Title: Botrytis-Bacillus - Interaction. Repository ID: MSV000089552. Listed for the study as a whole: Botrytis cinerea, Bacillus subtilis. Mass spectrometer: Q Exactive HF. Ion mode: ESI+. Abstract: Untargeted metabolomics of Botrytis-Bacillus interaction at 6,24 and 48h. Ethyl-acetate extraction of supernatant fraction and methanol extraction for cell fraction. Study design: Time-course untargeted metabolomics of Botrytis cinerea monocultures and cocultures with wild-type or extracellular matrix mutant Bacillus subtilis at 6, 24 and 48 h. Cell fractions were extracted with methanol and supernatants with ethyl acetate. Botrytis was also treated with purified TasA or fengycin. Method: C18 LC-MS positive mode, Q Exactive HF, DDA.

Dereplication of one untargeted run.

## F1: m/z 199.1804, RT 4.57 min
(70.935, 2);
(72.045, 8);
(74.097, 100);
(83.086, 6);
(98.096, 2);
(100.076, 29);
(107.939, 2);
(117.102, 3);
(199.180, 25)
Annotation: Ion C11H23N2O+, likely [M+H]+ of C11H22N2O; structure open. Class: Organic carbonic acids and derivatives. Confidence 0.96.
Structure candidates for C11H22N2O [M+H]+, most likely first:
- 3-cyclohexyl-1,1-diethylurea, CCN(CC)C(=O)NC1CCCCC1 0.20
- other 0.80
Fragment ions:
- 72.045 C3H6NO+ loss of C8H17N
- 74.097 C4H12N+ loss of C7H11NO
- 83.086 C6H11+ loss of C5H12N2O
- 100.076 C5H10NO+ loss of C6H13N
- 199.180 precursor

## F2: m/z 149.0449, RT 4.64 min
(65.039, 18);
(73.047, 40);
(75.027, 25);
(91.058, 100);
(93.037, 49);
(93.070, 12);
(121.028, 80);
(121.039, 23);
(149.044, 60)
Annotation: No annotation.

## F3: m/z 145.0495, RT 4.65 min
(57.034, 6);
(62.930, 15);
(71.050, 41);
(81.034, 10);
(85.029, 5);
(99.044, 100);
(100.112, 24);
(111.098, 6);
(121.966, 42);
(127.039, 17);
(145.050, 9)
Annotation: Composition C6H9O4+; not identified further. Possibly formed in the source. Confidence 1.00.
Fragment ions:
- 57.034 C3H5O+ loss of C3H4O3
- 71.050 C4H7O+ loss of C2H2O3
- 81.034 C5H5O+ loss of CH2O2 + H2O
- 85.029 C4H5O2+ loss of C2H4O2
- 99.044 C5H7O2+ loss of CH2O2
- 127.039 C6H7O3+ loss of H2O
- 145.050 precursor

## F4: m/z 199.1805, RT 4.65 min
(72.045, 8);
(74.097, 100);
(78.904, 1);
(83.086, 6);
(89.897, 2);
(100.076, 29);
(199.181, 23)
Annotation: Ion C11H23N2O+, likely [M+H]+ of C11H22N2O; structure open. Confidence 0.96.
Structure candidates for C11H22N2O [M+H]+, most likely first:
- 3-cyclohexyl-1,1-diethylurea, CCN(CC)C(=O)NC1CCCCC1 0.20
- other 0.80
Fragment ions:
- 72.045 C3H6NO+ loss of C8H17N
- 74.097 C4H12N+ loss of C7H11NO
- 83.086 C6H11+ loss of C5H12N2O
- 100.076 C5H10NO+ loss of C6H13N
- 199.181 precursor

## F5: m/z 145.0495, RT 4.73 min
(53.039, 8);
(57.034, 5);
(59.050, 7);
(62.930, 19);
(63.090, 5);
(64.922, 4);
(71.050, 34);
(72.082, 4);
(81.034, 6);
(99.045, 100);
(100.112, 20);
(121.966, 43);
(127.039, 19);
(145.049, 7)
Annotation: Composition C6H9O4+; not identified further. Possibly formed in the source. Confidence 1.00.
Fragment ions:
- 53.039 C4H5+ loss of C2H4O4
- 57.034 C3H5O+ loss of C3H4O3
- 59.050 C3H7O+ loss of C3H2O3
- 71.050 C4H7O+ loss of C2H2O3
- 81.034 C5H5O+ loss of CH2O2 + H2O
- 99.045 C5H7O2+ loss of CH2O2
- 127.039 C6H7O3+ loss of H2O
- 145.049 precursor

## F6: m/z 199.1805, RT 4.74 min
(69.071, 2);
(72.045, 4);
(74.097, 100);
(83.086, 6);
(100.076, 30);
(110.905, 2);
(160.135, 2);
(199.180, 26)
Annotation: Ion C11H23N2O+, likely [M+H]+ of C11H22N2O; structure open. Class: Organic carbonic acids and derivatives. Confidence 0.96.
Structure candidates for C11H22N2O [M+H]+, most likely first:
- 3-cyclohexyl-1,1-diethylurea, CCN(CC)C(=O)NC1CCCCC1 0.20
- other 0.80
Fragment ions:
- 72.045 C3H6NO+ loss of C8H17N
- 74.097 C4H12N+ loss of C7H11NO
- 83.086 C6H11+ loss of C5H12N2O
- 100.076 C5H10NO+ loss of C6H13N
- 199.180 precursor

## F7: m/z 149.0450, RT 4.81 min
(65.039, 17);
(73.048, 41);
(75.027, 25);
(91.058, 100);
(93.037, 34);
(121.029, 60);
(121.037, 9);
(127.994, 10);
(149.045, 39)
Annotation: Not annotated.

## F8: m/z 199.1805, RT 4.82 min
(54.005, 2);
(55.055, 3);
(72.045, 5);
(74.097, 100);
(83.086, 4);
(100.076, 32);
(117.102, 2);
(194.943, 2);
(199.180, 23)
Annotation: Ion C11H23N2O+, likely [M+H]+ of C11H22N2O; structure open. Class: Organic carbonic acids and derivatives. Confidence 0.96.
Structure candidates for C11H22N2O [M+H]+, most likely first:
- 3-cyclohexyl-1,1-diethylurea, CCN(CC)C(=O)NC1CCCCC1 0.20
- other 0.80
Fragment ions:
- 72.045 C3H6NO+ loss of C8H17N
- 74.097 C4H12N+ loss of C7H11NO
- 83.086 C6H11+ loss of C5H12N2O
- 100.076 C5H10NO+ loss of C6H13N
- 199.180 precursor

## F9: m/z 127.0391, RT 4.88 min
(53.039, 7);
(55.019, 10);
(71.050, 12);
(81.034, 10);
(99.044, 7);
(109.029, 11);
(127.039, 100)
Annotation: Composition C6H7O3+; not identified further. Confidence 1.00.
Fragment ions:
- 53.039 C4H5+ loss of C2H2O3
- 55.019 C3H3O+ loss of C3H4O2
- 71.050 C4H7O+ loss of C2O2
- 81.034 C5H5O+ loss of CH2O2
- 99.044 C5H7O2+ loss of CO
- 109.029 C6H5O2+ loss of H2O
- 127.039 precursor

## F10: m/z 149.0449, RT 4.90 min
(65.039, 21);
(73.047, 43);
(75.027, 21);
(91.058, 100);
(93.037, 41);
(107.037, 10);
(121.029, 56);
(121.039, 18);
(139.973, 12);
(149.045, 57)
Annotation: Unknown.

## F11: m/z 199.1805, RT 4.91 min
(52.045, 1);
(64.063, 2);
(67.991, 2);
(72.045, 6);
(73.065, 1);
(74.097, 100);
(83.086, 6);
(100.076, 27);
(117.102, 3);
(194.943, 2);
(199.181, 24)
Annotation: Ion C11H23N2O+, likely [M+H]+ of C11H22N2O; structure open. Class: Organic carbonic acids and derivatives. Confidence 0.96.
Structure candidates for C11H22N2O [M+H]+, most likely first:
- 3-cyclohexyl-1,1-diethylurea, CCN(CC)C(=O)NC1CCCCC1 0.20
- other 0.80
Fragment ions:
- 72.045 C3H6NO+ loss of C8H17N
- 74.097 C4H12N+ loss of C7H11NO
- 83.086 C6H11+ loss of C5H12N2O
- 100.076 C5H10NO+ loss of C6H13N
- 199.181 precursor

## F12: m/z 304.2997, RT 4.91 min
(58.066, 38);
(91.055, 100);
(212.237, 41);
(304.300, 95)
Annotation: [M]+ of C21H38N: Benzododecinium, CCCCCCCCCCCC[N+](C)(C)Cc1ccccc1, or an isomer much like it. Confidence 0.97.
Structure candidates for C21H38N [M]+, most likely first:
- Benzododecinium, CCCCCCCCCCCC[N+](C)(C)Cc1ccccc1 0.97
- other 0.03
Fragment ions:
- 58.066 C3H8N+
- 91.055 C7H7+
- 212.237 C14H30N+ loss of C7H8
- 304.300 precursor

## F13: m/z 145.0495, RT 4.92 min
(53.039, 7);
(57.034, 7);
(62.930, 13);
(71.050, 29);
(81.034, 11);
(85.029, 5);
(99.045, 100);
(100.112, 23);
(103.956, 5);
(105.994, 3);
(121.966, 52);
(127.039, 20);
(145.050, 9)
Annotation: Composition C6H9O4+; not identified further. Possibly formed in the source. Confidence 1.00.
Fragment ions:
- 53.039 C4H5+ loss of C2H4O4
- 57.034 C3H5O+ loss of C3H4O3
- 71.050 C4H7O+ loss of C2H2O3
- 81.034 C5H5O+ loss of CH2O2 + H2O
- 85.029 C4H5O2+ loss of C2H4O2
- 99.045 C5H7O2+ loss of CH2O2
- 127.039 C6H7O3+ loss of H2O
- 145.050 precursor

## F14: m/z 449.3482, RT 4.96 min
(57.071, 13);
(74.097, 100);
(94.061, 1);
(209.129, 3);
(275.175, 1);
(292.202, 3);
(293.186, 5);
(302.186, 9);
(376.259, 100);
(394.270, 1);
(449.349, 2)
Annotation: No confident match or formula.

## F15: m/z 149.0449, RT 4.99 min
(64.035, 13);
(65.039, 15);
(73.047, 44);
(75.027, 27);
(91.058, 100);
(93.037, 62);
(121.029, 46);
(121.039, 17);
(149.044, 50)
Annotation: No confident match or formula.

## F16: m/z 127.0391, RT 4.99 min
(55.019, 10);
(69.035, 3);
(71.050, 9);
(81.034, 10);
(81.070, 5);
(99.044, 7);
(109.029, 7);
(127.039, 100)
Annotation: Composition C6H7O3+; not identified further. Class: Pyrans. Confidence 1.00.
Fragment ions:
- 55.019 C3H3O+ loss of C3H4O2
- 69.035 C4H5O+ loss of C2H2O2
- 71.050 C4H7O+ loss of C2O2
- 81.034 C5H5O+ loss of CH2O2
- 99.044 C5H7O2+ loss of CO
- 109.029 C6H5O2+ loss of H2O
- 127.039 precursor

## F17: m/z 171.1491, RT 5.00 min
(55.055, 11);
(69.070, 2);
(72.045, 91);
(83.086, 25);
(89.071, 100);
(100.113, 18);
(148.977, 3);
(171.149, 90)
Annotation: Ion C9H19N2O+, likely [M+H]+ of C9H18N2O; structure open. Confidence 0.90.
Structure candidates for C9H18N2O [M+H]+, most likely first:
- 3-Cyclohexyl-1,1-dimethylurea, CN(C)C(=O)NC1CCCCC1 0.28
- other 0.72
Fragment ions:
- 55.055 C4H7+ loss of C5H12N2O
- 72.045 C3H6NO+ loss of C6H13N
- 83.086 C6H11+ loss of C3H8N2O
- 89.071 C3H9N2O+ loss of C6H10
- 100.113 C6H14N+ loss of C3H5NO
- 171.149 precursor

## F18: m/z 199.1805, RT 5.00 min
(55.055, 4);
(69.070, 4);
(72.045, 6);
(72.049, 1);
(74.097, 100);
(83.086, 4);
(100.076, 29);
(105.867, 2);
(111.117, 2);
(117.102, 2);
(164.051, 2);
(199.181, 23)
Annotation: Ion C11H23N2O+, likely [M+H]+ of C11H22N2O; structure open. Class: Organic carbonic acids and derivatives. Confidence 0.96.
Structure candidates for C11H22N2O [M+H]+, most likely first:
- 3-cyclohexyl-1,1-diethylurea, CCN(CC)C(=O)NC1CCCCC1 0.20
- other 0.80
Fragment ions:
- 69.070 C5H9+ loss of C6H14N2O
- 72.045 C3H6NO+ loss of C8H17N
- 74.097 C4H12N+ loss of C7H11NO
- 83.086 C6H11+ loss of C5H12N2O
- 100.076 C5H10NO+ loss of C6H13N
- 199.181 precursor

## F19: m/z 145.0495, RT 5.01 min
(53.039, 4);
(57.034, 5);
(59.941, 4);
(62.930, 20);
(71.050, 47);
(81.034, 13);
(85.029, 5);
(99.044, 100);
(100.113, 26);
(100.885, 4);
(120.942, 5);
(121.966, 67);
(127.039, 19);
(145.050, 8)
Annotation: Composition C6H9O4+; not identified further. Possibly formed in the source. Confidence 1.00.
Fragment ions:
- 53.039 C4H5+ loss of C2H4O4
- 57.034 C3H5O+ loss of C3H4O3
- 71.050 C4H7O+ loss of C2H2O3
- 81.034 C5H5O+ loss of CH2O2 + H2O
- 85.029 C4H5O2+ loss of C2H4O2
- 99.044 C5H7O2+ loss of CH2O2
- 127.039 C6H7O3+ loss of H2O
- 145.050 precursor

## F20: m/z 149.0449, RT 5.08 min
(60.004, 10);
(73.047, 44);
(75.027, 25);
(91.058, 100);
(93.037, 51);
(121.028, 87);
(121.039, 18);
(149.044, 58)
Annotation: Unknown.

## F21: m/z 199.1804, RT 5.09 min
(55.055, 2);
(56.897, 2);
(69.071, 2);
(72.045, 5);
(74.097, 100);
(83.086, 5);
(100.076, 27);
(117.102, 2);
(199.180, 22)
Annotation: Ion C11H23N2O+, likely [M+H]+ of C11H22N2O; structure open. Class: Organic carbonic acids and derivatives. Confidence 0.96.
Structure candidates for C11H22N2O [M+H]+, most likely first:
- 3-cyclohexyl-1,1-diethylurea, CCN(CC)C(=O)NC1CCCCC1 0.20
- other 0.80
Fragment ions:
- 72.045 C3H6NO+ loss of C8H17N
- 74.097 C4H12N+ loss of C7H11NO
- 83.086 C6H11+ loss of C5H12N2O
- 100.076 C5H10NO+ loss of C6H13N
- 199.180 precursor

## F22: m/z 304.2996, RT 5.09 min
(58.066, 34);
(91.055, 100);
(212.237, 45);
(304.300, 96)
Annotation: [M]+ of C21H38N: Benzododecinium, CCCCCCCCCCCC[N+](C)(C)Cc1ccccc1, or an isomer much like it. Confidence 0.97.
Structure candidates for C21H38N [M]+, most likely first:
- Benzododecinium, CCCCCCCCCCCC[N+](C)(C)Cc1ccccc1 0.97
- other 0.03
Fragment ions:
- 58.066 C3H8N+
- 91.055 C7H7+
- 212.237 C14H30N+ loss of C7H8
- 304.300 precursor

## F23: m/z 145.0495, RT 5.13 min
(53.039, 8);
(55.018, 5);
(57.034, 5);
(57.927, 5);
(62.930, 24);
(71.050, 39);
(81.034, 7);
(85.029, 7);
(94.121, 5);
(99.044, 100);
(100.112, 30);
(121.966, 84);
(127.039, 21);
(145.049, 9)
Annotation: Composition C6H9O4+; not identified further. Possibly formed in the source. Confidence 1.00.
Fragment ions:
- 53.039 C4H5+ loss of C2H4O4
- 55.018 C3H3O+ loss of C3H6O3
- 57.034 C3H5O+ loss of C3H4O3
- 71.050 C4H7O+ loss of C2H2O3
- 81.034 C5H5O+ loss of CH2O2 + H2O
- 85.029 C4H5O2+ loss of C2H4O2
- 99.044 C5H7O2+ loss of CH2O2
- 127.039 C6H7O3+ loss of H2O
- 145.049 precursor

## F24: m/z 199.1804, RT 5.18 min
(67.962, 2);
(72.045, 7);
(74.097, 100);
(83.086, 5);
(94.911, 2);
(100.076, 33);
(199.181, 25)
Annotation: Ion C11H23N2O+, likely [M+H]+ of C11H22N2O; structure open. Class: Organic carbonic acids and derivatives. Confidence 0.96.
Structure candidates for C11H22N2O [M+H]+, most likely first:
- 3-cyclohexyl-1,1-diethylurea, CCN(CC)C(=O)NC1CCCCC1 0.20
- other 0.80
Fragment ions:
- 72.045 C3H6NO+ loss of C8H17N
- 74.097 C4H12N+ loss of C7H11NO
- 83.086 C6H11+ loss of C5H12N2O
- 100.076 C5H10NO+ loss of C6H13N
- 199.181 precursor

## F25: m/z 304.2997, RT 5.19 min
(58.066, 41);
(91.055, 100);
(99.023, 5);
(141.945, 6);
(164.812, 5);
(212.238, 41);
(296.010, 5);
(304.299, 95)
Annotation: [M]+ of C21H38N: Benzododecinium, CCCCCCCCCCCC[N+](C)(C)Cc1ccccc1, or an isomer much like it. Class: Benzene and substituted derivatives. Confidence 0.97.
Structure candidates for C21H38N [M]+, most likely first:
- Benzododecinium, CCCCCCCCCCCC[N+](C)(C)Cc1ccccc1 0.97
- other 0.03
Fragment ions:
- 58.066 C3H8N+
- 91.055 C7H7+
- 212.238 C14H30N+ loss of C7H8
- 304.299 precursor

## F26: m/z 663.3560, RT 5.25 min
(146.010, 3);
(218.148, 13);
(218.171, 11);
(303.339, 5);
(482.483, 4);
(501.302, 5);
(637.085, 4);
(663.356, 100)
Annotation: No annotation.

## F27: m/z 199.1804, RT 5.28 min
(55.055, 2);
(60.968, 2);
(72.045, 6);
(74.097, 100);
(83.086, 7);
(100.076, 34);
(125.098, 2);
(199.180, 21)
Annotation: Ion C11H23N2O+, likely [M+H]+ of C11H22N2O; structure open. Class: Organic carbonic acids and derivatives. Confidence 0.96.
Structure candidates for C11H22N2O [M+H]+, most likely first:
- 3-cyclohexyl-1,1-diethylurea, CCN(CC)C(=O)NC1CCCCC1 0.20
- other 0.80
Fragment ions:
- 72.045 C3H6NO+ loss of C8H17N
- 74.097 C4H12N+ loss of C7H11NO
- 83.086 C6H11+ loss of C5H12N2O
- 100.076 C5H10NO+ loss of C6H13N
- 199.180 precursor

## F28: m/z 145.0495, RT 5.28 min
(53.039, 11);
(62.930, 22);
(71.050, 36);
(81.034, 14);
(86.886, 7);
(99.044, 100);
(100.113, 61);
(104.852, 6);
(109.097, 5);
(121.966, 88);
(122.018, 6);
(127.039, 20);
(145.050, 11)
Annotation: Composition C6H9O4+; not identified further. Possibly formed in the source. Confidence 1.00.
Fragment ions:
- 53.039 C4H5+ loss of C2H4O4
- 71.050 C4H7O+ loss of C2H2O3
- 81.034 C5H5O+ loss of CH2O2 + H2O
- 99.044 C5H7O2+ loss of CH2O2
- 127.039 C6H7O3+ loss of H2O
- 145.050 precursor

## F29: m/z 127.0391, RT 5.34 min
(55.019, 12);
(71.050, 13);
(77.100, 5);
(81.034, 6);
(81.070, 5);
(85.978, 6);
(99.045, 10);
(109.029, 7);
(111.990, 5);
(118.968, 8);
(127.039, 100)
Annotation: Composition C6H7O3+; not identified further. Class: Pyrans. Confidence 1.00.
Fragment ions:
- 55.019 C3H3O+ loss of C3H4O2
- 71.050 C4H7O+ loss of C2O2
- 81.034 C5H5O+ loss of CH2O2
- 99.045 C5H7O2+ loss of CO
- 109.029 C6H5O2+ loss of H2O
- 127.039 precursor

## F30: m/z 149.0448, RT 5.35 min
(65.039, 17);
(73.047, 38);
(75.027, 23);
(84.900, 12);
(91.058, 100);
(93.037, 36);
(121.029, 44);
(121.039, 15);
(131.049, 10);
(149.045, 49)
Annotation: Not annotated.
